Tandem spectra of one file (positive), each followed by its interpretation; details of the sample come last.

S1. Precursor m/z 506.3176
87.0443  11.11 = C4H7O2+ / 89.0599  100.00 = C4H9O2+ / 99.0442  4.05 / 101.0599  17.90 / 133.0862  83.64 = C6H13O3+ / 145.0864  17.05 / 177.1123  19.10 = C8H17O4+ / 189.1125  5.28 / 195.1229  5.79 / 239.1487  5.57 / 447.3494  3.66 / 489.2917  19.14 = C21H45O12+ (NH3 lost)
-> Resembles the [M+NH4]+ spectrum of undecaethylene glycol (OCCOCCOCCOCCOCCOCCOCCOCCOCCOCCOCCO, m/z 520.3328); the precursor differs by -CH2. 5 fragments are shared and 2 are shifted. That gives C21H44O12 ([M+NH4]+). The link is tentative. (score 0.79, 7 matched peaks). It comes off at 227 s.

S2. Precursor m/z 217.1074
83.0494  27.86 = C5H7O+ / 85.0651  4.94 = C5H9O+ / 95.0492  4.74 = C6H7O+ / 97.0283  4.14 = C5H5O2+ / 97.0649  11.95 = C6H9O+ / 99.0440  5.27 = C5H7O2+ / 101.0598  14.20 = C5H9O2+ / 104.0345  10.16 / 105.0700  3.44 / 111.0442  100.00 = C6H7O2+ / 115.0754  26.95 = C6H11O2+ / 123.0806  3.47 / 125.0598  4.68 = C7H9O2+ (C3H8O3 lost) / 127.0759  3.76 / 129.0181  8.12 = C5H5O4+ (C5H12O lost) / 129.0547  51.37 = C6H9O3+ (C4H8O2 lost) / 131.0857  3.84 / 139.0757  4.70 = C8H11O2+ (C2H6O3 lost) / 143.0706  19.09 = C7H11O3+ (C3H6O2 lost) / 143.0884  12.73 / 153.0550  10.05 = C8H9O3+ (C2H8O2 lost) / 157.0860  10.27 = C8H13O3+ (C2H4O2 lost) / 161.0813  4.73 = C7H13O4+ (C3H4O lost) / 167.0705  13.11 = C9H11O3+ (CH6O2 lost) / 171.1171  10.74 / 172.0974  8.37 / 185.0814  3.49 / 217.1076  33.13 = C10H17O5+ precursor
-> The ion is C10H17O5+. It comes off at 230 s.

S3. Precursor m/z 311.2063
81.0701  11.11 = C6H9+ / 83.0494  4.73 = C5H7O+ / 87.0442  8.07 = C4H7O2+ / 89.0598  100.00 = C4H9O2+ / 99.0805  43.02 = C6H11O+ / 107.0703  3.59 / 117.0913  3.60 / 133.0860  32.76 = C6H13O3+ / 151.0966  3.68 / 177.1124  17.91 = C8H17O4+ / 195.1229  17.72 = C8H19O5+ / 293.1967  3.77 / 294.1336  3.15 / 311.2079  19.79 = C14H31O7+ precursor
-> Ion C14H31O7+, likely [M+H]+ of C14H30O7; structure open. Likely class: Organooxygen compounds. It comes off at 231 s.
Structure candidates for C14H30O7 [M+H]+, most likely first: CCC(CO)(CO)COCCOCCOCCOCCO, p=49%; other, p=51%

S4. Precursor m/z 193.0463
88.0217  100.00 = C3H6NS+ / 122.0094  65.04 = C3H8NS2+ (C3H5NO lost) / 176.0201  18.37 = C6H10NOS2+ (NH3 lost)
-> The ion is C6H13N2OS2+. Likely class: Carboxylic acids and derivatives. It comes off at 232 s.

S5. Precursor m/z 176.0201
88.0217  100.00 = C3H6NS+ (C3H4OS lost) / 106.9922  3.40 / 125.0028  6.32 / 176.0202  10.81 = C6H10NOS2+ precursor
-> The ion is C6H10NOS2+. It comes off at 233 s.
Structure candidates for C6H11NO2S2 [M+H-H2O]+, most likely first: 3-(dimethylcarbamothioylsulfanyl)propanoic acid, CN(C)C(=S)SCCC(=O)O, p=30%; other, p=70%

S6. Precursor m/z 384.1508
75.0442  3.30 / 99.0442  3.06 / 101.0597  3.49 / 111.0441  3.75 / 127.0389  9.39 = C6H7O3+ / 131.0340  88.28 = C5H7O4+ / 143.0706  5.11 = C7H11O3+ / 151.0395  3.67 / 155.0340  4.13 = C7H7O4+ / 157.0498  14.43 = C7H9O4+ / 159.0290  51.95 = C6H7O5+ / 169.0490  4.13 = C8H9O4+ / 177.0395  4.94 = C6H9O6+ / 179.0341  100.00 = C9H7O4+ / 183.0654  13.57 = C9H11O4+ / 191.0552  55.91 = C7H11O6+ / 195.0289  8.50 = C9H7O5+ / 211.0604  3.38 / 213.0392  3.18 / 227.0554  3.84 / 239.0553  58.98 = C11H11O6+ / 285.0605  17.92 = C12H13O8+ (C2H13NO3 lost) / 299.0760  9.20 = C13H15O8+ (CH11NO3 lost) / 349.1266  4.36 / 367.1404  6.77
-> Ion C14H26NO11+, likely [M+NH4]+ of C14H22O11; structure open. It comes off at 234 s.

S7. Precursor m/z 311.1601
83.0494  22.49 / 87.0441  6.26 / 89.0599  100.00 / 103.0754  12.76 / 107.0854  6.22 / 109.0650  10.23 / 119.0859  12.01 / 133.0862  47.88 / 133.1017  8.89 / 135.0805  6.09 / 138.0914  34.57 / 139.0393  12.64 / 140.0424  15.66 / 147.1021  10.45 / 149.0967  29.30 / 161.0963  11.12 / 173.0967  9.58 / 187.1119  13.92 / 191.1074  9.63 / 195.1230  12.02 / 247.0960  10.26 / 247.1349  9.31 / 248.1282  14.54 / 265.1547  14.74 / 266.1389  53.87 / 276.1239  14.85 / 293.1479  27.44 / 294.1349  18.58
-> Unassigned. It comes off at 235 s.

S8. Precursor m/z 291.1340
124.0758  47.36 = C7H10NO+ / 136.0759  3.86 / 200.1072  4.98 = C13H14NO+ (C2H5NO3 lost) / 202.1229  3.57 / 212.1067  3.17 / 228.1022  6.04 = C14H14NO2+ (CH5NO2 lost) / 230.1213  4.29 / 245.1287  100.00 = C14H17N2O2+ (CH2O2 lost) / 246.1126  11.09 = C14H16NO3+ (CH3NO lost) / 247.1437  6.72 = C14H19N2O2+ (CO2 lost) / 273.1237  27.39 = C15H17N2O3+ (H2O lost) / 274.1075  13.68 = C15H16NO4+ (NH3 lost) / 291.1338  67.92 = C15H19N2O4+ precursor
-> The ion is C15H19N2O4+. It comes off at 236 s.

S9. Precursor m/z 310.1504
75.0444  1.63 = C3H7O2+ / 93.0336  1.80 = C6H5O+ / 122.0599  1.22 / 125.0598  3.02 = C7H9O2+ / 127.0391  1.69 = C6H7O3+ / 135.0442  4.95 = C8H7O2+ / 139.0391  37.87 = C7H7O3+ / 151.0390  3.12 = C8H7O3+ / 153.0549  2.62 = C8H9O3+ / 179.0338  1.91 = C9H7O4+ / 183.0653  5.33 = C9H11O4+ / 211.0598  1.92 = C10H11O5+ (C2H13NO3 lost) / 218.1180  1.18 / 243.0866  11.46 = C11H15O6+ (CH9NO2 lost) / 246.1115  1.77 / 250.1284  2.49 = C10H20NO6+ (C2H4O2 lost) / 292.1166  1.29 / 292.1414  1.57 / 292.1914  1.21 / 293.1491  5.95 / 310.1509  100.00 = C12H24NO8+ precursor
-> Ion C12H24NO8+, likely [M+NH4]+ of C12H20O8; structure open. It comes off at 236 s.

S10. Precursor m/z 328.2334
87.0442  5.84 = C4H7O2+ / 89.0599  100.00 = C4H9O2+ / 103.0755  16.21 = C5H11O2+ / 107.0704  4.62 = C4H11O3+ / 133.0861  63.43 = C6H13O3+ / 147.1019  14.29 = C7H15O3+ / 177.1123  10.71 = C8H17O4+ / 191.1279  8.09 / 195.1231  8.77 = C8H19O5+ / 209.1386  3.90 / 253.1651  3.80 / 292.2270  3.61 / 293.1382  4.00 / 310.1266  3.28 / 311.1493  3.20 / 311.2059  23.21 = C14H31O7+ (NH3 lost)
-> Ion C14H34NO7+, likely [M+NH4]+ of C14H30O7; structure open. Likely class: Organooxygen compounds. It comes off at 237 s.
Structure candidates for C14H30O7 [M+NH4]+, most likely first: OCCCOCCOCCOCCOCCOCCCO, p=10%; OCCCOCCCOCCOCCOCCOCCO (in silico), p=5%; CC(O)COC(C)COCCOCCOCCOCCO (in silico), p=4%; other, p=81%

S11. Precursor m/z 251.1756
163.1238  2.45 / 164.1315  2.02 / 205.1702  14.28 = C13H21N2+ (CH2O2 lost) / 233.1652  62.65 = C14H21N2O+ (H2O lost) / 251.1757  100.00 = C14H23N2O2+ precursor
-> Ion C14H23N2O2+, likely [M+H]+ of C14H22N2O2; structure open. It comes off at 237 s.

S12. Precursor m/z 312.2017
83.0494  8.51 = C5H7O+ / 85.0285  7.27 = C4H5O2+ / 87.0442  100.00 = C4H7O2+ / 89.0598  7.29 = C4H9O2+ / 111.0442  12.12 = C6H7O2+ / 129.0547  7.48 = C6H9O3+ / 131.0704  7.36 = C6H11O3+ / 143.0703  12.16 = C7H11O3+ / 157.0863  3.07 / 161.0810  6.96 = C7H13O4+ / 175.0966  25.22 / 203.0915  12.92 / 263.1490  6.86 = C12H23O6+ (CH7NO lost) / 280.1754  5.07 = C12H26NO6+ (CH4O lost) / 312.2018  13.66 = C13H30NO7+ precursor
-> Ion C13H30NO7+, likely [M+NH4]+ of C13H26O7; structure open. It comes off at 238 s.

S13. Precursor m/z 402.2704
87.0442  11.07 = C4H7O2+ / 89.0598  100.00 = C4H9O2+ / 133.0860  64.99 = C6H13O3+ / 177.1124  25.78 = C8H17O4+ / 257.1172  4.35 / 275.1279  4.55 / 283.1747  7.73 = C12H27O7+ / 303.1221  9.00 / 307.1197  3.42 / 321.0961  4.09 / 321.1334  7.73 / 327.2010  11.87 = C14H31O8+ (C3H9NO lost) / 331.1172  5.47 / 339.1056  3.44 / 339.1432  3.25 / 349.0906  3.03 / 349.1288  10.90 / 349.1649  3.80 / 367.1015  4.82 / 367.1393  11.60 / 385.1484  4.50 / 385.2435  7.95 = C17H37O9+ (NH3 lost)
-> Ion C17H40NO9+, likely [M+NH4]+ of C17H36O9; structure open. Likely class: Organooxygen compounds. It comes off at 238 s.

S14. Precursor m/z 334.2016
95.0494  0.70 = C6H7O+ / 101.0598  0.77 = C5H9O2+ / 105.0699  0.60 = C8H9+ / 107.0859  0.70 = C8H11+ / 133.0649  0.56 = C9H9O+ / 176.1438  1.50 = C12H18N+ / 253.1079  0.51 / 281.1029  0.60 / 288.1953  0.66 = C18H26NO2+ (CH2O2 lost) / 290.2117  0.66 = C18H28NO2+ (CO2 lost) / 299.1130  1.44 / 316.1586  1.15 / 316.1917  10.73 = C19H26NO3+ (H2O lost) / 316.2286  0.66 / 334.2020  100.00 = C19H28NO4+ precursor
-> Ion C19H28NO4+, likely [M+H]+ of C19H27NO4; structure open. It comes off at 239 s.

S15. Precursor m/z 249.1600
99.0441  36.65 = C5H7O2+ / 203.1547  9.31 = C13H19N2+ (CH2O2 lost) / 204.1387  4.78 = C13H18NO+ (CH3NO lost) / 216.1261  7.10 / 231.1496  93.21 = C14H19N2O+ (H2O lost) / 232.1334  3.40 / 249.1600  100.00 = C14H21N2O2+ precursor
-> Ion C14H21N2O2+, likely [M+H]+ of C14H20N2O2; structure open. It comes off at 240 s.

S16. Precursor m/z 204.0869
112.0394  95.31 = C5H6NO2+ (C3H8O3 lost) / 128.0707  3.71 / 140.0344  4.64 = C6H6NO3+ (C2H8O2 lost) / 144.0657  100.00 = C6H10NO3+ (C2H4O2 lost) / 172.0606  18.49 = C7H10NO4+ (CH4O lost)
-> The ion is C8H14NO5+. It comes off at 241 s.

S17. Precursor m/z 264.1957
98.0965  7.47 = C6H12N+ / 105.0700  1.26 = C8H9+ / 107.0857  6.63 = C8H11+ / 121.1013  23.91 = C9H13+ / 123.1171  4.07 = C9H15+ / 124.1123  11.51 = C8H14N+ / 149.0964  6.80 = C10H13O+ / 167.1069  6.05 = C10H15O2+ (C6H11N lost) / 220.2065  3.47 = C15H26N+ (CO2 lost) / 232.0603  1.08 / 246.1852  1.06 = C16H24NO+ (H2O lost) / 264.1960  100.00 = C16H26NO2+ precursor
-> The ion is C16H26NO2+. It comes off at 242 s.

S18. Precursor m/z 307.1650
127.0755  2.66 / 157.0860  2.89 / 229.1351  8.09 / 257.1284  5.30 = C15H17N2O2+ (CH6O2 lost) / 261.1611  6.46 = C15H21N2O2+ (CH2O2 lost) / 275.1391  12.72 = C15H19N2O3+ (CH4O lost) / 289.1547  87.01 = C16H21N2O3+ (H2O lost) / 307.1653  100.00 = C16H23N2O4+ precursor
-> The ion is C16H23N2O4+. It comes off at 246 s.

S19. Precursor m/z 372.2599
81.0701  8.59 = C6H9+ / 87.0444  8.45 = C4H7O2+ / 89.0599  100.00 = C4H9O2+ / 99.0806  38.70 = C6H11O+ / 114.0915  8.47 / 117.0548  16.47 = C5H9O3+ / 117.0912  4.65 = C6H13O2+ / 133.0861  86.13 = C6H13O3+ / 177.1130  13.00 = C8H17O4+ / 203.1069  4.11 = C13H15O2+ / 239.1493  18.31 = C10H23O6+ / 240.1389  6.18 / 245.1173  4.37 / 247.1333  3.84 / 273.1128  5.70 / 291.1233  9.49 / 309.1329  7.43 / 310.1804  8.03 / 319.1176  11.19 / 319.1546  7.07 / 328.1904  6.18 / 336.1572  7.12 / 337.1287  15.55 / 337.1655  5.61 / 337.2226  7.23 = C16H33O7+ (H2O + NH3 lost) / 354.1687  5.01 / 355.1401  7.90 / 355.2331  65.72 = C16H35O8+ (NH3 lost)
-> Ion C16H38NO8+, likely [M+NH4]+ of C16H34O8; structure open. It comes off at 249 s.

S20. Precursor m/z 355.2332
81.0701  10.28 = C6H9+ / 89.0599  100.00 = C4H9O2+ / 99.0805  50.75 = C6H11O+ / 107.0857  16.60 = C8H11+ / 119.0859  20.39 = C9H11+ / 123.0806  16.65 = C8H11O+ / 133.0861  88.68 = C6H13O3+ / 149.0962  17.49 = C10H13O+ / 157.1014  17.05 = C12H13+ / 171.1168  16.70 = C13H15+ / 173.0964  16.23 = C12H13O+ / 175.1120  16.59 = C12H15O+ / 177.0912  9.79 = C11H13O2+ / 185.0965  16.65 = C13H13O+ / 189.0916  20.31 = C12H13O2+ / 203.1068  24.46 / 217.0861  10.76 / 231.1023  9.66 / 239.1483  10.17 = C10H23O6+ / 245.1172  10.32 / 263.1281  10.45 / 291.1233  26.46 / 301.1430  10.44 / 319.1180  25.56 / 319.1537  22.54 / 337.1290  29.73 / 338.1628  9.87 / 355.2347  20.40 = C16H35O8+ precursor
-> Ion C16H35O8+, likely [M+H]+ of C16H34O8; structure open. It comes off at 250 s.

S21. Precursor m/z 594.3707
87.0443  14.98 = C4H7O2+ / 89.0599  100.00 = C4H9O2+ / 101.0599  13.46 = C5H9O2+ / 131.0705  5.02 = C6H11O3+ / 133.0861  87.01 = C6H13O3+ / 145.0861  8.95 = C7H13O3+ / 177.1124  21.34 = C8H17O4+ / 189.1126  4.25 = C9H17O4+ / 195.1233  3.36 / 221.1388  3.35 / 239.1492  4.50 = C10H23O6+ / 283.1747  6.12 = C12H27O7+ / 577.3442  11.05 = C25H53O14+ (NH3 lost)
-> Ion C25H56NO14+, likely [M+NH4]+ of C25H52O14; structure open. Likely class: Glycerolipids. It comes off at 252 s.
Structure candidates for C25H52O14 [M+NH4]+, most likely first: OCCOCCOCCOCCOCCOCCOCC(O)COCCOCCOCCOCCOCCO (in silico), p=7%; OCCOCCOCCOCCOCCOCCOCCOCCOCCOCCOCCOCC(O)CO (in silico), p=5%; COC(O)COCCOCCOCCOCCOCCOCCOCCOCCOCCOCCOCCO, p=4%; OCCOCCOCCOCCOCCOCCOCCOCC(O)COCCOCCOCCOCCO (in silico), p=3%; other, p=81%

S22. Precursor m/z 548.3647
87.0444  9.85 = C4H7O2+ / 89.0599  100.00 = C4H9O2+ / 131.0706  6.29 = C6H11O3+ / 133.0861  80.86 = C6H13O3+ / 177.1123  28.44 = C8H17O4+ / 273.1609  11.15 / 503.3051  17.09 = C22H47O12+ (C2H7N lost) / 548.3619  6.02 = C24H54NO12+ precursor
-> Ion C24H54NO12+, likely [M+NH4]+ of C24H50O12; structure open. Likely class: Organooxygen compounds. It comes off at 255 s.
Structure candidates for C24H50O12 [M+NH4]+, most likely first: CCOCCOCCOCCOCCOCCOCCOCCOCCOCCOCCOCCO (in silico), p=13%; other, p=87%

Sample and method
Source given for the study: Coral reef
Setting: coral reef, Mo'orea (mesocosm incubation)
Material: seawater exudate (dissolved organic matter)
Study: IIN - Coral Reef Metabolites Moorea
Repository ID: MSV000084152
